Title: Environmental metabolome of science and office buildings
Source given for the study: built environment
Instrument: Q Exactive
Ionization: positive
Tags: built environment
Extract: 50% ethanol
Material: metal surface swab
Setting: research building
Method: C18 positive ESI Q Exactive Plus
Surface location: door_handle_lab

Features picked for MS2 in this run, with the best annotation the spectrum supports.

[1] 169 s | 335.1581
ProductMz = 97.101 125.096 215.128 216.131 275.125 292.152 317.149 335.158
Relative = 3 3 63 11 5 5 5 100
Unknown.

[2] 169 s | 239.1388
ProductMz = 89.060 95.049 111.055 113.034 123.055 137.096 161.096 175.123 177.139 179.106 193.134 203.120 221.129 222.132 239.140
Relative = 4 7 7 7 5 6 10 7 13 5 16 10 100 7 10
C12H19N2O3+; most likely C12H18N2O3 as [M+H]+. No structure assigned.
Fragment ions: 239.140 = C12H19N2O3+ (precursor) | 221.129 = C12H17N2O2+ loss of H2O | 179.106 = C11H15O2+ loss of CH4N2O | 177.139 = C11H17N2+ loss of CH2O3 | 175.123 = C11H15N2+ loss of CH2O2 + H2O | 161.096 = C11H13O+ loss of CH6N2O2 | 137.096 = C9H13O+ loss of C3H6N2O2 | 123.055 = C6H7N2O+ loss of C6H12O2 | 113.034 = C4H5N2O2+ loss of C8H14O | 111.055 = C5H7N2O+ loss of C7H12O2 | 95.049 = C6H7O+ loss of C6H12N2O2
Ranked candidates for C12H18N2O3 [M+H]+: O=C(O)CCCCCCCC(=O)c1cnc[nH]1 (in silico): 19% | CC1(C)CC(O)(c2cnc[nH]2)CCC1C(=O)O: 3% | other: 78%

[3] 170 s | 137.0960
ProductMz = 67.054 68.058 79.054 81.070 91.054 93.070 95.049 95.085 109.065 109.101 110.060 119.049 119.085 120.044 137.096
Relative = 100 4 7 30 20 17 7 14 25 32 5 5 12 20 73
Ion formula C9H13O+; adduct and structure open.
Fragment ions: 137.096 = C9H13O+ (precursor) | 119.085 = C9H11+ loss of H2O | 109.101 = C8H13+ loss of CO | 109.065 = C7H9O+ loss of C2H4 | 95.085 = C7H11+ loss of C2H2O | 95.049 = C6H7O+ loss of C3H6 | 93.070 = C7H9+ loss of C2H4O | 91.054 = C7H7+ loss of C2H6O | 81.070 = C6H9+ loss of C3H4O | 79.054 = C6H7+ loss of C3H6O | 67.054 = C5H7+ loss of C4H6O

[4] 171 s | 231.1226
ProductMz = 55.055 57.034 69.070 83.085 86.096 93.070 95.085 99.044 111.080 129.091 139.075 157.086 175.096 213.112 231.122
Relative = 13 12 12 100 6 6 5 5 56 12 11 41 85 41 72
Ion formula C11H19O5+; adduct and structure open.
Fragment ions: 231.122 = C11H19O5+ (precursor) | 213.112 = C11H17O4+ loss of H2O | 175.096 = C8H15O4+ loss of C3H4O | 157.086 = C8H13O3+ loss of C3H6O2 | 139.075 = C8H11O2+ loss of C3H8O3 | 129.091 = C7H13O2+ loss of C4H6O3 | 111.080 = C7H11O+ loss of C4H8O4 | 99.044 = C5H7O2+ loss of C6H12O3 | 95.085 = C7H11+ loss of C4H8O5 | 93.070 = C7H9+ loss of C4H10O5 | 83.085 = C6H11+ loss of C5H8O5 | 69.070 = C5H9+ loss of C6H10O5 | 57.034 = C3H5O+ loss of C8H14O4 | 55.055 = C4H7+ loss of C7H12O5

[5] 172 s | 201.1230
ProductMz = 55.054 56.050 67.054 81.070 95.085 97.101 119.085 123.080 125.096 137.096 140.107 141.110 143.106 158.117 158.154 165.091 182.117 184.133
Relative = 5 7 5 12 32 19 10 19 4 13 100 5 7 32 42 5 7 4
Ion formula C9H17N2O3+; adduct and structure open.
Fragment ions: 158.117 = C8H16NO2+ loss of HNCO | 143.106 = C8H15O2+ loss of CH2N2O | 140.107 = C8H14NO+ loss of CH3NO2 | 125.096 = C8H13O+ loss of CH4N2O2 | 123.080 = C8H11O+ loss of CH6N2O2 | 97.101 = C7H13+ loss of C2H4N2O3 | 95.085 = C7H11+ loss of C2H6N2O3 | 81.070 = C6H9+ loss of C3H8N2O3 | 67.054 = C5H7+ loss of C4H10N2O3 | 56.050 = C3H6N+ loss of C6H11NO3 | 55.054 = C4H7+ loss of C5H10N2O3

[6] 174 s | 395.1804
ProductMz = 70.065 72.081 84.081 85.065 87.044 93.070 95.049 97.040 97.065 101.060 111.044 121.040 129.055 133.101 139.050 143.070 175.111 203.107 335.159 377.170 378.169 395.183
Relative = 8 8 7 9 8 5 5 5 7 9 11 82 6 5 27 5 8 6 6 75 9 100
Tentative composition C19H27N2O7+.
Fragment ions: 395.183 = C19H27N2O7+ (precursor) | 377.170 = C19H25N2O6+ loss of H2O | 335.159 = C17H23N2O5+ loss of C2H4O2 | 203.107 = C13H15O2+ loss of C6H12N2O5 | 175.111 = C12H15O+ | 143.070 = C7H11O3+ | 139.050 = C6H7N2O2+ | 133.101 = C10H13+ | 129.055 = C6H9O3+ | 121.040 = C6H5N2O+ | 111.044 = C6H7O2+ | 101.060 = C5H9O2+ | 97.065 = C6H9O+ | 97.040 = C4H5N2O+ | 95.049 = C6H7O+ | 93.070 = C7H9+ | 87.044 = C4H7O2+ | 85.065 = C5H9O+ | 84.081 = C5H10N+ | 72.081 = C4H10N+ | 70.065 = C4H8N+

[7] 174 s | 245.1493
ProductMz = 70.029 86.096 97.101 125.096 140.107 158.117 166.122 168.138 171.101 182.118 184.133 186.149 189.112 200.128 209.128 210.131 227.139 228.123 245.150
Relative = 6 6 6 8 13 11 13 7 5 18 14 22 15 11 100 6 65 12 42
Ion formula C11H21N2O4+; adduct and structure open.
Fragment ions: 245.150 = C11H21N2O4+ (precursor) | 228.123 = C11H18NO4+ loss of NH3 | 227.139 = C11H19N2O3+ loss of H2O | 209.128 = C11H17N2O2+ loss of 2 H2O | 200.128 = C10H18NO3+ loss of CH3NO | 189.112 = C9H17O4+ loss of C2H4N2 | 186.149 = C10H20NO2+ loss of CHNO2 | 184.133 = C10H18NO2+ loss of CH3NO2 | 182.118 = C10H16NO2+ loss of CH5NO2 | 171.101 = C9H15O3+ loss of C2H6N2O | 168.138 = C10H18NO+ loss of CH3NO3 | 166.122 = C10H16NO+ loss of CH5NO3 | 158.117 = C8H16NO2+ loss of C3H5NO2 | 140.107 = C8H14NO+ loss of C3H7NO3 | 125.096 = C8H13O+ loss of C3H8N2O3 | 97.101 = C7H13+ loss of C4H8N2O4 | 86.096 = C5H12N+ loss of C6H9NO4 | 70.029 = C3H4NO+ loss of C8H17NO3

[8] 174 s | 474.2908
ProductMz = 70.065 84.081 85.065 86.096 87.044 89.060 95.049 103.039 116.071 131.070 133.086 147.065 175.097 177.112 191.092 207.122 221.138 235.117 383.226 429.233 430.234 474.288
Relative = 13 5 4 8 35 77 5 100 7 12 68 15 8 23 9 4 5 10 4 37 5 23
C20H44NO11+; most likely C20H40O11 as [M+NH4]+. No structure assigned.
Fragment ions: 474.288 = C20H44NO11+ (precursor) | 429.233 = C18H37O11+ loss of C2H7N | 383.226 = C17H35O9+ loss of C3H9NO2 | 235.117 = C10H19O6+ | 221.138 = C10H21O5+ | 207.122 = C9H19O5+ | 191.092 = C8H15O5+ | 177.112 = C8H17O4+ | 175.097 = C8H15O4+ | 147.065 = C6H11O4+ | 133.086 = C6H13O3+ | 131.070 = C6H11O3+ | 103.039 = C4H7O3+ | 95.049 = C6H7O+ | 89.060 = C4H9O2+ | 87.044 = C4H7O2+ | 85.065 = C5H9O+
Ranked candidates for C20H40O11 [M+NH4]+: CCOC(=O)COCCOCCOCCOCCOCCOCCOCCOCCO (in silico): 19% | other: 81%

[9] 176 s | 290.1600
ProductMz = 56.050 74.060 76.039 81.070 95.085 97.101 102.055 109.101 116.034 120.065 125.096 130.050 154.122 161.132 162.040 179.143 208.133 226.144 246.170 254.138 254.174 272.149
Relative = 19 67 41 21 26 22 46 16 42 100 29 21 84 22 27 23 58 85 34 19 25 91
C13H24NO6+; most likely C13H23NO6 as [M+H]+. No structure assigned.
Fragment ions: 272.149 = C13H22NO5+ loss of H2O | 254.138 = C13H20NO4+ loss of 2 H2O | 246.170 = C12H24NO4+ loss of CO2 | 226.144 = C12H20NO3+ loss of CH2O2 + H2O | 208.133 = C12H18NO2+ loss of CH6O4 | 179.143 = C12H19O+ loss of CH5NO5 | 162.040 = C5H8NO5+ loss of C8H16O | 161.132 = C12H17+ loss of CH7NO6 | 154.122 = C9H16NO+ loss of C4H8O5 | 130.050 = C5H8NO3+ loss of C8H16O3 | 125.096 = C8H13O+ loss of C5H11NO5 | 120.065 = C4H10NO3+ loss of C9H14O3 | 116.034 = C4H6NO3+ loss of C9H18O3 | 109.101 = C8H13+ loss of C5H11NO6 | 102.055 = C4H8NO2+ loss of C9H16O4 | 97.101 = C7H13+ loss of C6H11NO6 | 95.085 = C7H11+ loss of C6H13NO6 | 81.070 = C6H9+ | 76.039 = C2H6NO2+ | 74.060 = C3H8NO+ | 56.050 = C3H6N+
Ranked candidates for C13H23NO6 [M+H]+: CC(O)C(NC(=O)CCCCCCCC(=O)O)C(=O)O (in silico): 15% | other: 85%

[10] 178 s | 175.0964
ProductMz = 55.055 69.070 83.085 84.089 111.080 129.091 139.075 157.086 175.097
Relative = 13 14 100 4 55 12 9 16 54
Ion formula C8H15O4+; adduct and structure open.
Fragment ions: 175.097 = C8H15O4+ (precursor) | 157.086 = C8H13O3+ loss of H2O | 139.075 = C8H11O2+ loss of 2 H2O | 129.091 = C7H13O2+ loss of CH2O2 | 111.080 = C7H11O+ loss of CH2O2 + H2O | 83.085 = C6H11+ loss of C2H4O4 | 69.070 = C5H9+ loss of C3H6O4 | 55.055 = C4H7+ loss of C4H8O4

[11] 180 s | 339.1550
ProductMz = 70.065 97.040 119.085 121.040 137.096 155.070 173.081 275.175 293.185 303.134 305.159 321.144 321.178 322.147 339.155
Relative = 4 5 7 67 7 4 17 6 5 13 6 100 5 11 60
Tentative composition C16H23N2O6+.
Fragment ions: 339.155 = C16H23N2O6+ (precursor) | 321.144 = C16H21N2O5+ loss of H2O | 303.134 = C16H19N2O4+ loss of 2 H2O | 173.081 = C8H13O4+ loss of C8H10N2O2 | 155.070 = C8H11O3+ loss of C8H12N2O3 | 137.096 = C9H13O+ | 121.040 = C6H5N2O+ | 119.085 = C9H11+ | 97.040 = C4H5N2O+ | 70.065 = C4H8N+

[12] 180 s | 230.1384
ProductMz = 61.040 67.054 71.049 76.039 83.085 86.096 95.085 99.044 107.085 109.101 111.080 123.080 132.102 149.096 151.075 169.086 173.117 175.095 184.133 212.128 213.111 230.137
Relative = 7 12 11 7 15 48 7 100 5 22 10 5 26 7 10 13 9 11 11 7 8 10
C11H20NO4+; most likely C11H19NO4 as [M+H]+. No structure assigned. Class: Carboxylic acids and derivatives.
Fragment ions: 230.137 = C11H20NO4+ (precursor) | 213.111 = C11H17O4+ loss of NH3 | 212.128 = C11H18NO3+ loss of H2O | 184.133 = C10H18NO2+ loss of CH2O2 | 173.117 = C9H17O3+ loss of C2H3NO | 169.086 = C9H13O3+ loss of C2H7NO | 151.075 = C9H11O2+ loss of C2H9NO2 | 149.096 = C10H13O+ loss of CH7NO3 | 132.102 = C6H14NO2+ loss of C5H6O2 | 123.080 = C8H11O+ loss of C3H9NO3 | 111.080 = C7H11O+ loss of C4H9NO3 | 109.101 = C8H13+ loss of C3H7NO4 | 107.085 = C8H11+ loss of C3H9NO4 | 99.044 = C5H7O2+ loss of C6H13NO2 | 95.085 = C7H11+ loss of C4H9NO4 | 86.096 = C5H12N+ loss of C6H8O4 | 83.085 = C6H11+ loss of C5H9NO4 | 76.039 = C2H6NO2+ loss of C9H14O2 | 71.049 = C4H7O+ loss of C7H13NO3 | 67.054 = C5H7+ loss of C6H13NO4
Ranked candidates for C11H19NO4 [M+H]+: 4-methyl-2-(4-oxopentanoylamino)pentanoic acid, CC(=O)CCC(=O)NC(CC(C)C)C(=O)O: 21% | 3-methyl-2-(4-oxopentanoylamino)pentanoic acid, CCC(C)C(NC(=O)CCC(C)=O)C(=O)O (in silico): 3% | other: 76%

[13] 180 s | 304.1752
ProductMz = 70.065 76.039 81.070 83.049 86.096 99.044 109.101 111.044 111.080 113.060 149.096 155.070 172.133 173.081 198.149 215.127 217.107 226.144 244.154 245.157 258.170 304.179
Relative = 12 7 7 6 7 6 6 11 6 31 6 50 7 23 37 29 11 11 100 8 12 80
C14H26NO6+; most likely C14H25NO6 as [M+H]+. No structure assigned.
Fragment ions: 258.170 = C13H24NO4+ loss of CH2O2 | 244.154 = C12H22NO4+ loss of C2H4O2 | 226.144 = C12H20NO3+ loss of C2H6O3 | 217.107 = C10H17O5+ loss of C4H9NO | 215.127 = C11H19O4+ loss of C3H7NO2 | 198.149 = C11H20NO2+ loss of C3H6O4 | 173.081 = C8H13O4+ loss of C6H13NO2 | 172.133 = C9H18NO2+ loss of C5H8O4 | 155.070 = C8H11O3+ loss of C6H15NO3 | 149.096 = C10H13O+ loss of C4H13NO5 | 113.060 = C6H9O2+ loss of C8H17NO4 | 111.080 = C7H11O+ loss of C7H15NO5 | 111.044 = C6H7O2+ loss of C8H19NO4 | 109.101 = C8H13+ loss of C6H13NO6 | 99.044 = C5H7O2+ | 86.096 = C5H12N+ | 83.049 = C5H7O+ | 81.070 = C6H9+ | 76.039 = C2H6NO2+ | 70.065 = C4H8N+

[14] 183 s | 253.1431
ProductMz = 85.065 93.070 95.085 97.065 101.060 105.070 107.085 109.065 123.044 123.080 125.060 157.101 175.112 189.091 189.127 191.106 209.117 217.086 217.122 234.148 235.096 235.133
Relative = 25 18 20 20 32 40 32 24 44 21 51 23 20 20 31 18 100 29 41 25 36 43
Tentative composition C14H21O4+.
Fragment ions: 235.133 = C14H19O3+ loss of H2O | 217.122 = C14H17O2+ loss of 2 H2O | 209.117 = C12H17O3+ loss of C2H4O | 191.106 = C12H15O2+ loss of C2H6O2 | 189.127 = C13H17O+ loss of CH2O2 + H2O | 189.091 = C12H13O2+ loss of C2H8O2 | 175.112 = C12H15O+ loss of C2H6O3 | 157.101 = C12H13+ loss of C2H8O4 | 125.060 = C7H9O2+ loss of C7H12O2 | 123.080 = C8H11O+ loss of C6H10O3 | 123.044 = C7H7O2+ loss of C7H14O2 | 109.065 = C7H9O+ loss of C7H12O3 | 107.085 = C8H11+ loss of C6H10O4 | 105.070 = C8H9+ loss of C6H12O4 | 101.060 = C5H9O2+ loss of C9H12O2 | 97.065 = C6H9O+ loss of C8H12O3 | 95.085 = C7H11+ loss of C7H10O4 | 93.070 = C7H9+ loss of C7H12O4 | 85.065 = C5H9O+ loss of C9H12O3

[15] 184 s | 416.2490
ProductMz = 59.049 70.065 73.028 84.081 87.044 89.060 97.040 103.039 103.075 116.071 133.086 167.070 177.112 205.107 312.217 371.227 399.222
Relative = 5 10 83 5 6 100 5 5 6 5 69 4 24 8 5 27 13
C17H38NO10+; most likely C17H34O10 as [M+NH4]+. No structure assigned.
Fragment ions: 399.222 = C17H35O10+ loss of NH3 | 371.227 = C16H35O9+ loss of CH3NO | 205.107 = C9H17O5+ | 177.112 = C8H17O4+ | 167.070 = C9H11O3+ | 133.086 = C6H13O3+ | 103.075 = C5H11O2+ | 103.039 = C4H7O3+ | 89.060 = C4H9O2+ | 87.044 = C4H7O2+ | 73.028 = C3H5O2+ | 59.049 = C3H7O+
Ranked candidates for C17H34O10 [M+NH4]+: O=COCCOCCOCCOCCOCCOCCOCCOCCO (in silico): 13% | O=C(O)CCOCCOCCOCCOCCOCCOCCOCCO: 6% | COC(=O)COCCOCCOCCOCCOCCOCCOCCO: 3% | other: 78%

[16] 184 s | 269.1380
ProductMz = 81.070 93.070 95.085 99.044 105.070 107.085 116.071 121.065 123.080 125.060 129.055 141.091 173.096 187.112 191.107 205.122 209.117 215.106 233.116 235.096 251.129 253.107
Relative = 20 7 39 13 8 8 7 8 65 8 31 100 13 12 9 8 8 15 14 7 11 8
Ion formula C14H21O5+; adduct and structure open.
Fragment ions: 253.107 = C13H17O5+ loss of CH4 | 235.096 = C13H15O4+ loss of CH6O | 233.116 = C14H17O3+ loss of 2 H2O | 215.106 = C14H15O2+ loss of 3 H2O | 209.117 = C12H17O3+ loss of C2H4O2 | 205.122 = C13H17O2+ loss of CH2O2 + H2O | 191.107 = C12H15O2+ loss of C2H6O3 | 187.112 = C13H15O+ loss of CH6O4 | 173.096 = C12H13O+ loss of C2H8O4 | 141.091 = C8H13O2+ loss of C6H8O3 | 129.055 = C6H9O3+ loss of C8H12O2 | 125.060 = C7H9O2+ loss of C7H12O3 | 123.080 = C8H11O+ loss of C6H10O4 | 121.065 = C8H9O+ loss of C6H12O4 | 107.085 = C8H11+ loss of C6H10O5 | 105.070 = C8H9+ loss of C6H12O5 | 99.044 = C5H7O2+ loss of C9H14O3 | 95.085 = C7H11+ loss of C7H10O5 | 93.070 = C7H9+ loss of C7H12O5 | 81.070 = C6H9+ loss of C8H12O5

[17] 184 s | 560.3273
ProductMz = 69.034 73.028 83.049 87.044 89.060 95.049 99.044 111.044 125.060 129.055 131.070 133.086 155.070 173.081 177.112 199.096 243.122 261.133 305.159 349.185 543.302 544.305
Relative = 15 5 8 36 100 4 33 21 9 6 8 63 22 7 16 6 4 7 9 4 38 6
C24H50NO13+; most likely C24H46O13 as [M+NH4]+. No structure assigned.
Fragment ions: 543.302 = C24H47O13+ loss of NH3 | 305.159 = C14H25O7+ | 261.133 = C12H21O6+ | 243.122 = C12H19O5+ | 199.096 = C10H15O4+ | 177.112 = C8H17O4+ | 173.081 = C8H13O4+ | 155.070 = C8H11O3+ | 133.086 = C6H13O3+ | 131.070 = C6H11O3+ | 129.055 = C6H9O3+ | 125.060 = C7H9O2+ | 111.044 = C6H7O2+ | 99.044 = C5H7O2+ | 95.049 = C6H7O+ | 89.060 = C4H9O2+ | 87.044 = C4H7O2+ | 83.049 = C5H7O+ | 73.028 = C3H5O2+ | 69.034 = C4H5O+

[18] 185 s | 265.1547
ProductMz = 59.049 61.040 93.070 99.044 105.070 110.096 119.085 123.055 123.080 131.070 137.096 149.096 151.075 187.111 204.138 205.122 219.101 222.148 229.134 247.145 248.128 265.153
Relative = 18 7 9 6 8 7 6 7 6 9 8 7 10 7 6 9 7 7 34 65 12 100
Tentative composition C14H21N2O3+.
Fragment ions: 265.153 = C14H21N2O3+ (precursor) | 248.128 = C14H18NO3+ loss of NH3 | 247.145 = C14H19N2O2+ loss of H2O | 229.134 = C14H17N2O+ loss of 2 H2O | 222.148 = C13H20NO2+ loss of HNCO | 219.101 = C13H15O3+ loss of CH6N2 | 205.122 = C13H17O2+ loss of CH4N2O | 204.138 = C13H18NO+ loss of CH3NO2 | 187.111 = C13H15O+ loss of CH6N2O2 | 151.075 = C9H11O2+ loss of C5H10N2O | 149.096 = C10H13O+ loss of C4H8N2O2 | 137.096 = C9H13O+ loss of C5H8N2O2 | 131.070 = C6H11O3+ loss of C8H10N2 | 123.080 = C8H11O+ loss of C6H10N2O2 | 123.055 = C6H7N2O+ loss of C8H14O2 | 119.085 = C9H11+ loss of C5H10N2O3 | 110.096 = C7H12N+ loss of C7H9NO3 | 105.070 = C8H9+ loss of C6H12N2O3 | 99.044 = C5H7O2+ loss of C9H14N2O | 93.070 = C7H9+ loss of C7H12N2O3 | 59.049 = C3H7O+

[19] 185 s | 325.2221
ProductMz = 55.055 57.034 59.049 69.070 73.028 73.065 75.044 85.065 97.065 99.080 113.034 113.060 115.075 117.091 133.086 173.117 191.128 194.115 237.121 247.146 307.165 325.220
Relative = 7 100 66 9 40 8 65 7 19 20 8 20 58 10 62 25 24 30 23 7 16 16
C15H33O7+; most likely C15H32O7 as [M+H]+. No structure assigned.
Fragment ions: 325.220 = C15H33O7+ (precursor) | 191.128 = C9H19O4+ loss of C6H14O3 | 173.117 = C9H17O3+ loss of C6H16O4 | 133.086 = C6H13O3+ loss of C9H20O4 | 117.091 = C6H13O2+ | 115.075 = C6H11O2+ | 113.060 = C6H9O2+ | 99.080 = C6H11O+ | 97.065 = C6H9O+ | 85.065 = C5H9O+ | 75.044 = C3H7O2+ | 73.065 = C4H9O+ | 73.028 = C3H5O2+ | 69.070 = C5H9+ | 59.049 = C3H7O+ | 57.034 = C3H5O+ | 55.055 = C4H7+
Ranked candidates for C15H32O7 [M+H]+: CC(O)COCC(COCC(C)OCC(C)O)OCC(C)O: 12% | CC(O)COC(C)COCC(O)COC(C)COC(C)CO: 5% | other: 83%

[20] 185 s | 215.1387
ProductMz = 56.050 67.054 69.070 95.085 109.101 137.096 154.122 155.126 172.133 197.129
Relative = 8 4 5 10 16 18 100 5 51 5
Ion formula C10H19N2O3+; adduct and structure open.
Fragment ions: 197.129 = C10H17N2O2+ loss of H2O | 172.133 = C9H18NO2+ loss of HNCO | 154.122 = C9H16NO+ loss of CH3NO2 | 137.096 = C9H13O+ loss of CH6N2O2 | 109.101 = C8H13+ loss of C2H6N2O3 | 95.085 = C7H11+ loss of C3H8N2O3 | 69.070 = C5H9+ loss of C5H10N2O3 | 67.054 = C5H7+ loss of C5H12N2O3 | 56.050 = C3H6N+ loss of C7H13NO3

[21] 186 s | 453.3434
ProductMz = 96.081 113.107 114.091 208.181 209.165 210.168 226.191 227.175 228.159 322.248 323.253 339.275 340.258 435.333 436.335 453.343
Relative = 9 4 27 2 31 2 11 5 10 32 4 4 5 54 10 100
Ion formula C24H45N4O4+; adduct and structure open.
Fragment ions: 453.343 = C24H45N4O4+ (precursor) | 435.333 = C24H43N4O3+ loss of H2O | 340.258 = C18H34N3O3+ loss of C6H11NO | 339.275 = C18H35N4O2+ loss of C6H10O2 | 322.248 = C18H32N3O2+ loss of C6H13NO2 | 228.159 = C12H22NO3+ | 227.175 = C12H23N2O2+ | 226.191 = C12H24N3O+ | 209.165 = C12H21N2O+ | 208.181 = C12H22N3+ | 114.091 = C6H12NO+ | 113.107 = C6H13N2+ | 96.081 = C6H10N+

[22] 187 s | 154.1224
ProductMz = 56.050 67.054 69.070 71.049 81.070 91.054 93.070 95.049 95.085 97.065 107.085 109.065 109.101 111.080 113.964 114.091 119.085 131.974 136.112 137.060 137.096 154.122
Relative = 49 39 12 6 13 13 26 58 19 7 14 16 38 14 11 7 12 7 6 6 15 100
Ion formula C9H16NO+; adduct and structure open. Possibly an in-source product of 20.
Fragment ions: 154.122 = C9H16NO+ (precursor) | 137.096 = C9H13O+ loss of NH3 | 136.112 = C9H14N+ loss of H2O | 119.085 = C9H11+ loss of H2O + NH3 | 114.091 = C6H12NO+ loss of C3H4 | 111.080 = C7H11O+ loss of C2H5N | 109.101 = C8H13+ loss of CH3NO | 109.065 = C7H9O+ loss of C2H7N | 107.085 = C8H11+ loss of CH5NO | 97.065 = C6H9O+ loss of C3H7N | 95.085 = C7H11+ loss of C2H5NO | 95.049 = C6H7O+ loss of C3H9N | 93.070 = C7H9+ loss of C2H7NO | 91.054 = C7H7+ loss of C2H9NO | 81.070 = C6H9+ loss of C3H7NO | 71.049 = C4H7O+ loss of C5H9N | 69.070 = C5H9+ loss of C4H7NO | 67.054 = C5H7+ loss of C4H9NO | 56.050 = C3H6N+ loss of C6H10O

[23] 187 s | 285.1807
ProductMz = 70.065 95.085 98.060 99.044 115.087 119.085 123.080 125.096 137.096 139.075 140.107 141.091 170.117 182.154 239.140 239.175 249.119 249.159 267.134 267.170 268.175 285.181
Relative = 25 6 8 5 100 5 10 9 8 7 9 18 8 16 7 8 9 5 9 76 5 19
C14H25N2O4+; most likely C14H24N2O4 as [M+H]+. No structure assigned.
Fragment ions: 285.181 = C14H25N2O4+ (precursor) | 267.170 = C14H23N2O3+ loss of H2O | 249.159 = C14H21N2O2+ loss of 2 H2O | 239.175 = C13H23N2O2+ loss of CH2O2 | 239.140 = C12H19N2O3+ loss of C2H6O | 182.154 = C11H20NO+ loss of C3H5NO3 | 170.117 = C9H16NO2+ loss of C5H9NO2 | 141.091 = C8H13O2+ loss of C6H12N2O2 | 140.107 = C8H14NO+ loss of C6H11NO3 | 139.075 = C8H11O2+ loss of C6H14N2O2 | 137.096 = C9H13O+ loss of C5H12N2O3 | 125.096 = C8H13O+ loss of C6H12N2O3 | 123.080 = C8H11O+ loss of C6H14N2O3 | 119.085 = C9H11+ loss of C5H14N2O4 | 115.087 = C5H11N2O+ loss of C9H14O3 | 99.044 = C5H7O2+ loss of C9H18N2O2 | 98.060 = C5H8NO+ loss of C9H17NO3 | 95.085 = C7H11+ loss of C7H14N2O4 | 70.065 = C4H8N+

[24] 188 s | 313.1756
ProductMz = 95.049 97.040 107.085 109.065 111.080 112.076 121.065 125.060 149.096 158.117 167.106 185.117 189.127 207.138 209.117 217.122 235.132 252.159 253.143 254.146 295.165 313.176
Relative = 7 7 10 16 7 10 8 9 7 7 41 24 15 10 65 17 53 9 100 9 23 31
Tentative composition C15H25N2O5+. Another ion of the same compound would help confirm this.
Fragment ions: 313.176 = C15H25N2O5+ (precursor) | 295.165 = C15H23N2O4+ loss of H2O | 253.143 = C14H21O4+ loss of CH4N2O | 252.159 = C14H22NO3+ loss of CH3NO2 | 235.132 = C14H19O3+ loss of CH6N2O2 | 217.122 = C14H17O2+ loss of CH8N2O3 | 209.117 = C12H17O3+ loss of C3H8N2O2 | 207.138 = C13H19O2+ loss of C2H6N2O3 | 189.127 = C13H17O+ loss of C2H8N2O4 | 185.117 = C10H17O3+ loss of C5H8N2O2 | 167.106 = C10H15O2+ loss of C5H10N2O3 | 158.117 = C8H16NO2+ loss of C7H9NO3 | 149.096 = C10H13O+ loss of C5H12N2O4 | 125.060 = C7H9O2+ loss of C8H16N2O3 | 121.065 = C8H9O+ loss of C7H16N2O4 | 112.076 = C6H10NO+ | 111.080 = C7H11O+ | 109.065 = C7H9O+ | 107.085 = C8H11+ | 97.040 = C4H5N2O+ | 95.049 = C6H7O+

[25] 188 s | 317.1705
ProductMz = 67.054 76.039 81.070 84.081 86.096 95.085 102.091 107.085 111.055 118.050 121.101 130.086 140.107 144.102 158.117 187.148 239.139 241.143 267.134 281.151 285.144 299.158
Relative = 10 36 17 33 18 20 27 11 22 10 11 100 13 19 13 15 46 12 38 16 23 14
Tentative composition C14H25N2O6+.
Fragment ions: 285.144 = C13H21N2O5+ loss of CH4O | 267.134 = C13H19N2O4+ loss of CH6O2 | 239.139 = C12H19N2O3+ loss of C2H6O3 | 158.117 = C8H16NO2+ loss of C6H9NO4 | 144.102 = C7H14NO2+ loss of C7H11NO4 | 140.107 = C8H14NO+ loss of C6H11NO5 | 130.086 = C6H12NO2+ loss of C8H13NO4 | 121.101 = C9H13+ loss of C5H12N2O6 | 118.050 = C4H8NO3+ loss of C10H17NO3 | 111.055 = C5H7N2O+ | 107.085 = C8H11+ | 102.091 = C5H12NO+ | 95.085 = C7H11+ | 86.096 = C5H12N+ | 84.081 = C5H10N+ | 81.070 = C6H9+ | 76.039 = C2H6NO2+ | 67.054 = C5H7+
